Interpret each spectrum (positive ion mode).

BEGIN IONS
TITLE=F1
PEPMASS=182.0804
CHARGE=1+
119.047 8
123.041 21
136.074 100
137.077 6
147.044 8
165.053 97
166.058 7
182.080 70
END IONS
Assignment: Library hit: Tyrosine; C9H11NO3; [M+H]+; NC(Cc1ccc(O)cc1)C(=O)O. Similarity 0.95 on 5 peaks. Eluted at 22 s.
Peaks:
182.080 = C9H12NO3+ precursor
165.053 = C9H9O3+
147.044 = C9H7O2+
136.074 = C8H10NO+
119.047 = C8H7O+

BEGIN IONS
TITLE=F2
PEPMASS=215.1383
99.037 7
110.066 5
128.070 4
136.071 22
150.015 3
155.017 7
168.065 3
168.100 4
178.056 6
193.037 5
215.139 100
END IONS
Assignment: Unassigned. Eluted at 22 s.

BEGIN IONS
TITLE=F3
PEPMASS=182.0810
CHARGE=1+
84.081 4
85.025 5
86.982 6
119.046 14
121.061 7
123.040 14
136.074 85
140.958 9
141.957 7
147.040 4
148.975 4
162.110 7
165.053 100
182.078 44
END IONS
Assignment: [M+H]+ of Tyrosine (C9H11NO3); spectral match. OC(=O)C(N)Cc1ccc(O)cc1. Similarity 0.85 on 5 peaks. Eluted at 23 s.
Peaks:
182.078 = C9H12NO3+ precursor
165.053 = C9H9O3+
136.074 = C8H10NO+

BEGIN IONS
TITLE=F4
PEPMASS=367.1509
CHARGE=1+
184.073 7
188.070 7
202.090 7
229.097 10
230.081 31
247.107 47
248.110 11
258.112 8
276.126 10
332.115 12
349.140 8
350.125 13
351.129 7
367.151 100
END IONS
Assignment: C17H22N2O7, [M+H]+: Tryptophan 2-C-mannoside or an isomer (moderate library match). NC(Cc1c(C2OC(CO)C(O)C(O)C2O)[nH]c2ccccc12)C(=O)O. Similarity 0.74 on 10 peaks. Eluted at 36 s.
Peaks:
367.151 = C17H23N2O7+ precursor
349.140 = C17H21N2O6+
247.107 = C13H15N2O3+
230.081 = C13H12NO3+
229.097 = C13H13N2O2+

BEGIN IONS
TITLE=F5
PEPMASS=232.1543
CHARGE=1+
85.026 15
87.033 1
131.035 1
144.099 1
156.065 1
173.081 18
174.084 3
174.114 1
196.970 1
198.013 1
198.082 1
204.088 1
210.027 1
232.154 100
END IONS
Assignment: Ion formula C11H22NO4+; adduct and structure open. Eluted at 55 s.
Peaks:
232.154 = C11H22NO4+ precursor
173.081 = C8H13O4+
131.035 = C5H7O4+

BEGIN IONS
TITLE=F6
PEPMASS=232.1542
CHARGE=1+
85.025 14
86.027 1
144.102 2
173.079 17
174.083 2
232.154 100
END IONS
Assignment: Ion formula C11H22NO4+; adduct and structure open. Eluted at 57 s.
Peaks:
232.154 = C11H22NO4+ precursor
173.079 = C8H13O4+
144.102 = C7H14NO2+

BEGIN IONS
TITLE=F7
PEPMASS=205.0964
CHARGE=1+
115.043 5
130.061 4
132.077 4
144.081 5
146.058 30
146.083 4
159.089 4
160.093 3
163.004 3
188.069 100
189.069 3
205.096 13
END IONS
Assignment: Tryptophan, C11H12N2O2, [M+H]+, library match (level 2). SMILES NC(Cc1c[nH]c2ccccc12)C(=O)O Alternative with the same formula: O=C(O)CNCc1c[nH]c2ccccc12. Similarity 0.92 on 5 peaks. Eluted at 78 s.
Peaks:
205.096 = C11H13N2O2+ precursor
188.069 = C11H10NO2+
146.058 = C9H8NO+

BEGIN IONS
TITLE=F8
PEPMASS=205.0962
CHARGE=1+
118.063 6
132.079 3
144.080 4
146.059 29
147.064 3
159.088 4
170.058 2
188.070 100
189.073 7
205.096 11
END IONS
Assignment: [M+H]+ of Tryptophan (C11H12N2O2); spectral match. NC(Cc1c[nH]c2ccccc12)C(=O)O Alternative with the same formula: O=C(O)CNCc1c[nH]c2ccccc12. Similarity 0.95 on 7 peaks. Eluted at 79 s.
Peaks:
205.096 = C11H13N2O2+ precursor
188.070 = C11H10NO2+
170.058 = C11H8NO+
146.059 = C9H8NO+
144.080 = C10H10N+
132.079 = C9H10N+
118.063 = C8H8N+

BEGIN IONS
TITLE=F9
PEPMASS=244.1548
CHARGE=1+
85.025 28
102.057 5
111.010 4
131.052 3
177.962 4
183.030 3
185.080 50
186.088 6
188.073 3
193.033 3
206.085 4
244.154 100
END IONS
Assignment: Ion formula C12H22NO4+; adduct and structure open. Eluted at 118 s.
Peaks:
244.154 = C12H22NO4+ precursor
185.080 = C9H13O4+

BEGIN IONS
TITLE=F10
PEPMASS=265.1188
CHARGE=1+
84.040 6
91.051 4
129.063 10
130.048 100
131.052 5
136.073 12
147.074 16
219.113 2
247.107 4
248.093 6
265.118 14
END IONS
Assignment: [M+H]+ of Phenylacetylglutamine (C13H16N2O4); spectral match. NC(=O)CCC(NC(=O)Cc1ccccc1)C(=O)O. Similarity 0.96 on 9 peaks. Eluted at 130 s.
Peaks:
265.118 = C13H17N2O4+ precursor
247.107 = C13H15N2O3+
147.074 = C5H11N2O3+
136.073 = C8H10NO+
130.048 = C5H8NO3+
129.063 = C5H9N2O2+
91.051 = C2H7N2O2+

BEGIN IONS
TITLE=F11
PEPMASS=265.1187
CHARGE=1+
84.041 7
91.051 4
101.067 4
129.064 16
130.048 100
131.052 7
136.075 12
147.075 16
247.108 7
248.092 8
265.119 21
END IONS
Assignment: C13H16N2O4, seen as [M+H]+. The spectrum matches Phenylacetylglutamine, NC(=O)CCC(NC(=O)Cc1ccccc1)C(=O)O (MSI level 2). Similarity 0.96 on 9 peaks. Eluted at 131 s.
Peaks:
265.119 = C13H17N2O4+ precursor
248.092 = C13H14NO4+
247.108 = C13H15N2O3+
147.075 = C5H11N2O3+
136.075 = C8H10NO+
130.048 = C5H8NO3+
129.064 = C5H9N2O2+
91.051 = C2H7N2O2+

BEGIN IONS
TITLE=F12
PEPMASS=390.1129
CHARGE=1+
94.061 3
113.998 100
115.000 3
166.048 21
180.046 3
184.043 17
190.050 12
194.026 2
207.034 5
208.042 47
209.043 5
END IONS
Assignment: [M+H]+ of C18H19N3O5S: cefprozil, CC=CC1=C(C(=O)O)N2C(=O)C(NC(=O)C(N)c3ccc(O)cc3)C2SC1, or an isomer much like it. Eluted at 134 s.
Peaks:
208.042 = C10H10NO2S+
184.043 = C8H10NO2S+
166.048 = C8H8NO3+
113.998 = C4H4NOS+
Chance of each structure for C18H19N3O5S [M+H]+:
90% cefprozil, CC=CC1=C(C(=O)O)N2C(=O)C(NC(=O)C(N)c3ccc(O)cc3)C2SC1
3% CCC1OC(=O)C2=C1CSC1C(NC(=O)C(N)c3ccc(O)cc3)C(=O)N21
7% none of these

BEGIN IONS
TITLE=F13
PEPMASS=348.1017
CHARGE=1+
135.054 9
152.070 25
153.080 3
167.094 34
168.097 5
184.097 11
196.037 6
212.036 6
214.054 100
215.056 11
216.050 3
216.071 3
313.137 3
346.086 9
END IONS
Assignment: Level 3: related to the [M+H]+ ion of 5-hydroxyomeprazole, COc1ccc2[nH]c(S(=O)Cc3ncc(CO)c(OC)c3C)nc2c1, with -CH2 (-14.0157 Da). So [M+H]+ of C16H17N3O4S. Reads as one CH2 fewer (demethylated form or lower homolog). The scaffold is a hypothesis. Eluted at 134 s.
Peaks:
152.070 = C8H10NO2+
135.054 = C7H7N2O+

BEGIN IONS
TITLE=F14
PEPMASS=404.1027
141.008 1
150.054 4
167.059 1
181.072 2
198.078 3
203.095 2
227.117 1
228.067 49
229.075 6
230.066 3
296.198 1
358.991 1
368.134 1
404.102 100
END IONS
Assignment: Unassigned. Eluted at 140 s.

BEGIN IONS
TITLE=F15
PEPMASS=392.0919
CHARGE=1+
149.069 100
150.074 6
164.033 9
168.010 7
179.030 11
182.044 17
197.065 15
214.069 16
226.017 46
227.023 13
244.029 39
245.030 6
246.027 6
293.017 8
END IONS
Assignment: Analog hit: a known compound | COc1ccc2[nH]c(S(=O)Cc3ncc(C(=O)O)c(OC)c3C)nc2c1 | [M+H]+ | delta +15.9949 | +O. Formula C17H17N3O6S, [M+H]+. The link is tentative. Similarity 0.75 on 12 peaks. Eluted at 145 s.
Peaks:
182.044 = C8H8NO4+
179.030 = C4H7N2O6+
149.069 = C8H9N2O+

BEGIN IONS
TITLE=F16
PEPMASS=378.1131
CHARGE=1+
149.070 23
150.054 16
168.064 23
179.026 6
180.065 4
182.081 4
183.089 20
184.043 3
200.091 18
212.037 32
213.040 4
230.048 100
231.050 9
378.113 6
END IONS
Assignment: Level 3: related to the [M+H]+ ion of 5-hydroxyomeprazole, COc1ccc2[nH]c(S(=O)Cc3ncc(CO)c(OC)c3C)nc2c1, with +O (+15.9949 Da). That gives C17H19N3O5S ([M+H]+). Likely change: an extra oxygen (hydroxylated or oxidized form). Eluted at 147 s.
Peaks:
378.113 = C17H20N3O5S+ precursor
230.048 = C9H12NO4S+
212.037 = C9H10NO3S+
200.091 = C9H14NO4+
183.089 = C12H11N2+
182.081 = C9H12NO3+
179.026 = C8H7N2OS+
168.064 = C8H10NO3+
150.054 = C8H8NO2+
149.070 = C8H9N2O+

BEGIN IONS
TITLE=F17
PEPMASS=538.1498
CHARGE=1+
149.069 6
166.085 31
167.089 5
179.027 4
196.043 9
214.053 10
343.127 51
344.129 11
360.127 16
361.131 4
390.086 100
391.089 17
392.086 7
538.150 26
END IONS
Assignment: [M+H]+ of C23H27N3O10S; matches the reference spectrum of COc1ccc2[nH]c(S(=O)Cc3ncc(COC4OC(C(=O)O)C(O)C(O)C4O)c(OC)c3C)nc2c1. No standard was run, so an isomer is possible. Eluted at 148 s.
Peaks:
538.150 = C23H28N3O10S+ precursor
166.085 = C9H12NO2+
149.069 = C8H9N2O+

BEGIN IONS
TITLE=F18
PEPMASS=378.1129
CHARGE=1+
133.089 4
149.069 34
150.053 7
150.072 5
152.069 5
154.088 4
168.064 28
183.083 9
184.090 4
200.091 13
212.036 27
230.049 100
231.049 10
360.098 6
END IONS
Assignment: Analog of 5-hydroxyomeprazole (COc1ccc2[nH]c(S(=O)Cc3ncc(CO)c(OC)c3C)nc2c1); mass difference +15.9949, +O. Formula C17H19N3O5S, [M+H]+. Treat the relationship as a lead only. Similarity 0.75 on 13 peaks. Eluted at 149 s.
Peaks:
360.098 = C17H18N3O4S+
212.036 = C9H10NO3S+
200.091 = C9H14NO4+
183.083 = C10H15OS+
168.064 = C8H10NO3+
152.069 = C8H10NO2+
150.053 = C8H8NO2+
149.069 = C8H9N2O+

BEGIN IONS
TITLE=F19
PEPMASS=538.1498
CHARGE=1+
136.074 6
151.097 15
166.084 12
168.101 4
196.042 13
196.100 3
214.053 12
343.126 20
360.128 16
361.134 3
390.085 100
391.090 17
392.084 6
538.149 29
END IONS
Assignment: C23H27N3O10S, [M+H]+, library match (level 2). SMILES COc1ccc2[nH]c(S(=O)Cc3ncc(COC4OC(C(=O)O)C(O)C(O)C4O)c(OC)c3C)nc2c1 A positional isomer or stereoisomer could give the same spectrum. Eluted at 149 s.
Peaks:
538.149 = C23H28N3O10S+ precursor
392.084 = C20H14N3O6+
166.084 = C9H12NO2+
151.097 = C6H15O4+
136.074 = C8H10NO+

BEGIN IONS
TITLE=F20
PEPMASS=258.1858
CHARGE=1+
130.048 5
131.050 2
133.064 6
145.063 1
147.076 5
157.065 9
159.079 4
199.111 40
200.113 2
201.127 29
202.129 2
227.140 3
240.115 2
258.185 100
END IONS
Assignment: Ion formula C17H24NO+; adduct and structure open. Eluted at 151 s.
Peaks:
258.185 = C17H24NO+ precursor
227.140 = C16H19O+
201.127 = C14H17O+
199.111 = C14H15O+
159.079 = C11H11O+
157.065 = C11H9O+
133.064 = C9H9O+

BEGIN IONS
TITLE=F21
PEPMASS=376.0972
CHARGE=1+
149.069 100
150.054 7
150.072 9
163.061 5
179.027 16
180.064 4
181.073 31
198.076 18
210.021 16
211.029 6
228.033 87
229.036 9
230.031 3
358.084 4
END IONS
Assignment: C17H17N3O5S, [M+H]+, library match (level 2). SMILES COc1ccc2[nH]c(S(=O)Cc3ncc(C(=O)O)c(OC)c3C)nc2c1 A positional isomer or stereoisomer could give the same spectrum. Eluted at 152 s.
Peaks:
358.084 = C17H16N3O4S+
228.033 = C9H10NO4S+
210.021 = C9H8NO3S+
198.076 = C9H12NO4+
180.064 = C9H10NO3+
179.027 = C8H7N2OS+
150.054 = C8H8NO2+
149.069 = C8H9N2O+

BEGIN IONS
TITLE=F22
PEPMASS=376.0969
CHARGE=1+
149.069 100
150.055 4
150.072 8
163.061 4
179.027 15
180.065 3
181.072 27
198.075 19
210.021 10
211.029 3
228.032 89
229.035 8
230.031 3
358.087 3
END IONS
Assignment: [M+H]+ of C17H17N3O5S; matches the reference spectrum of COc1c(C(=O)O)cnc(CS(=O)c2nc3cc(OC)ccc3[nH]2)c1C. Eluted at 153 s.
Peaks:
228.032 = C9H10NO4S+
210.021 = C9H8NO3S+
198.075 = C9H12NO4+
180.065 = C9H10NO3+
179.027 = C8H7N2OS+
149.069 = C8H9N2O+

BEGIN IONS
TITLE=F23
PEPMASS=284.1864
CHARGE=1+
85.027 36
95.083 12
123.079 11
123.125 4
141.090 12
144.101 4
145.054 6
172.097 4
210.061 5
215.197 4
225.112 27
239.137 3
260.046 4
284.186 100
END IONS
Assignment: [M+H]+ of CAR 8:2, C15H25NO4 (rule-based lipid annotation). Eluted at 158 s.
Peaks:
284.186 = C15H26NO4+ precursor
225.112 = C12H17O4+
144.101 = C7H14NO2+
141.090 = C8H13O2+
123.079 = C8H11O+
85.027 = C4H5O2+

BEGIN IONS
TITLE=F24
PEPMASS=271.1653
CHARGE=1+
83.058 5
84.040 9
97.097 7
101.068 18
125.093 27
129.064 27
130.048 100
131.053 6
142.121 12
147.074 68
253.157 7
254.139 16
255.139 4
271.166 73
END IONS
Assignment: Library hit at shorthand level: FA 8:1 amide of glutamine | C13H22N2O4 | [M+H]+. Eluted at 167 s.
Peaks:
271.166 = C13H23N2O4+ precursor
254.139 = C13H20NO4+
147.074 = C5H11N2O3+
142.121 = C8H16NO+
130.048 = C5H8NO3+
129.064 = C5H9N2O2+

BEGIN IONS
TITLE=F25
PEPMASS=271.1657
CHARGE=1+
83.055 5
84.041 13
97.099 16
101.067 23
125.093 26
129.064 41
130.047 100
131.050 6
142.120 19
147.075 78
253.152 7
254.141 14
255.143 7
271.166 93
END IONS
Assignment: Ion formula C13H23N2O4+; adduct and structure open. Eluted at 167 s.
Peaks:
271.166 = C13H23N2O4+ precursor
253.152 = C13H21N2O3+
147.075 = C5H11N2O3+
142.120 = C8H16NO+
130.047 = C5H8NO3+
129.064 = C5H9N2O2+
125.093 = C8H13O+
97.099 = C7H13+

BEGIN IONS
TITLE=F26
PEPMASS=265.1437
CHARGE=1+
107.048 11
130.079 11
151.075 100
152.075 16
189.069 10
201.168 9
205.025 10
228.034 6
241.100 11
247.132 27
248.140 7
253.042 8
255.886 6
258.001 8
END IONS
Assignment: C15H21O4+; most likely C15H20O4 as [M+H]+. No structure assigned. Eluted at 172 s.
Peaks:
247.132 = C15H19O3+
151.075 = C9H11O2+
107.048 = C7H7O+
Chance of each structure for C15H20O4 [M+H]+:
31% Gamma-CEHC, Cc1c(O)cc2c(c1C)OC(C)(CCC(=O)O)CC2
27% Cc1cc(O)c(C)c2c1OC(C)(CCC(=O)O)CC2
42% none of these

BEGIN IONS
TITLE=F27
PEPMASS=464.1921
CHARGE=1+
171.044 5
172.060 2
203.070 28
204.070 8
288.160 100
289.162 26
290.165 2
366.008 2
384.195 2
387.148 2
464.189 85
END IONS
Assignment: C23H30NO9+; most likely C23H29NO9 as [M+H]+. No structure assigned. Eluted at 176 s.
Peaks:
464.189 = C23H30NO9+ precursor
288.160 = C17H22NO3+
203.070 = C12H11O3+
171.044 = C11H7O2+
Chance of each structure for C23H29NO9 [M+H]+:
20% COc1cc(C=CC=CC(=O)N2CCCCC2)ccc1OC1OC(C(=O)O)C(O)C(O)C1O (in silico)
80% none of these

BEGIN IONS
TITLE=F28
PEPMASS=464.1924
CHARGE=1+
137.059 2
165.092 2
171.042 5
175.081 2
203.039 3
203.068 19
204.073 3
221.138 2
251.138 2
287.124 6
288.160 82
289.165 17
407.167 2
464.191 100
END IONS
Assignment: C23H30NO9+; most likely C23H29NO9 as [M+H]+. No structure assigned. Eluted at 177 s.
Peaks:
464.191 = C23H30NO9+ precursor
288.160 = C17H22NO3+
287.124 = C17H19O4+
203.068 = C12H11O3+
171.042 = C11H7O2+
Chance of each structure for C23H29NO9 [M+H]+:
20% COc1cc(C=CC=CC(=O)N2CCCCC2)ccc1OC1OC(C(=O)O)C(O)C(O)C1O (in silico)
80% none of these

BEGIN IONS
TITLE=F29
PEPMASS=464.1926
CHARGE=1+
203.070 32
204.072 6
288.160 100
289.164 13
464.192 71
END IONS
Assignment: C23H30NO9+; most likely C23H29NO9 as [M+H]+. No structure assigned. Eluted at 180 s.
Peaks:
464.192 = C23H30NO9+ precursor
288.160 = C17H22NO3+
203.070 = C12H11O3+
Chance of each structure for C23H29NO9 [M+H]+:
20% COc1cc(C=CC=CC(=O)N2CCCCC2)ccc1OC1OC(C(=O)O)C(O)C(O)C1O (in silico)
80% none of these

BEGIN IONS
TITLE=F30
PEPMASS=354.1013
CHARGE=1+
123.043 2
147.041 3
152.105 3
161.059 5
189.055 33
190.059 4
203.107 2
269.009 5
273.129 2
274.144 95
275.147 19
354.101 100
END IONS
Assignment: C16H20NO6S+; most likely C16H19NO6S as [M+H]+. No structure assigned. Eluted at 183 s.
Peaks:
354.101 = C16H20NO6S+ precursor
274.144 = C16H20NO3+
269.009 = C11H9O6S+
161.059 = C10H9O2+
Chance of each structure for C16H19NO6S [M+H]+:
8% O=C(C=CC=Cc1ccc(OS(=O)(=O)O)c(O)c1)N1CCCCC1 (in silico)
7% O=C(C=CC=Cc1ccc(O)c(OS(=O)(=O)O)c1)N1CCCCC1 (in silico)
85% none of these

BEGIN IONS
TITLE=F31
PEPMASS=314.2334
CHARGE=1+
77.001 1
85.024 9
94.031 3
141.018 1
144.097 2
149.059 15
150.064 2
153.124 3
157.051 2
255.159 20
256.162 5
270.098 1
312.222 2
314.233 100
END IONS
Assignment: Ion formula C17H32NO4+; adduct and structure open. Eluted at 201 s.
Peaks:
314.233 = C17H32NO4+ precursor
255.159 = C14H23O4+
149.059 = C9H9O2+
141.018 = C6H5O4+

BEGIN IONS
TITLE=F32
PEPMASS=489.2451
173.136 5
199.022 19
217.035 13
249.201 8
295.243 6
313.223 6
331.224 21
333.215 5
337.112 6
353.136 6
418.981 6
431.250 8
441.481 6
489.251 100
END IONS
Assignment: No annotation. Eluted at 207 s.

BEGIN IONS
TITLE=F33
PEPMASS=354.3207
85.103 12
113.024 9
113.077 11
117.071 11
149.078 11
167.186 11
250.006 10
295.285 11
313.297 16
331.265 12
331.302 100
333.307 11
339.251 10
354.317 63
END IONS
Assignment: Unassigned. Eluted at 335 s.

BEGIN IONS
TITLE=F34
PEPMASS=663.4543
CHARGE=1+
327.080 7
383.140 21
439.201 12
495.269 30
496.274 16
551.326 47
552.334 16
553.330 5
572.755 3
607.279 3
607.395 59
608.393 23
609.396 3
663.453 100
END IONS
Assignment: [M+H]+ of Tris(2,4-di-tert-butylphenyl)phosphate (C42H63O4P); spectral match. CC(C)(C)c1ccc(OP(=O)(Oc2ccc(C(C)(C)C)cc2C(C)(C)C)Oc2ccc(C(C)(C)C)cc2C(C)(C)C)c(C(C)(C)C)c1. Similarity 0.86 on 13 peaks. Eluted at 377 s.
Peaks:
663.453 = C42H64O4P+ precursor
551.326 = C34H48O4P+
439.201 = C26H32O4P+
383.140 = C22H24O4P+

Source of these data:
Organism or sample type: Homo sapiens
Instrument: maXis
Clinical group: healthy
Material: urine
Title: DrugMetabolism
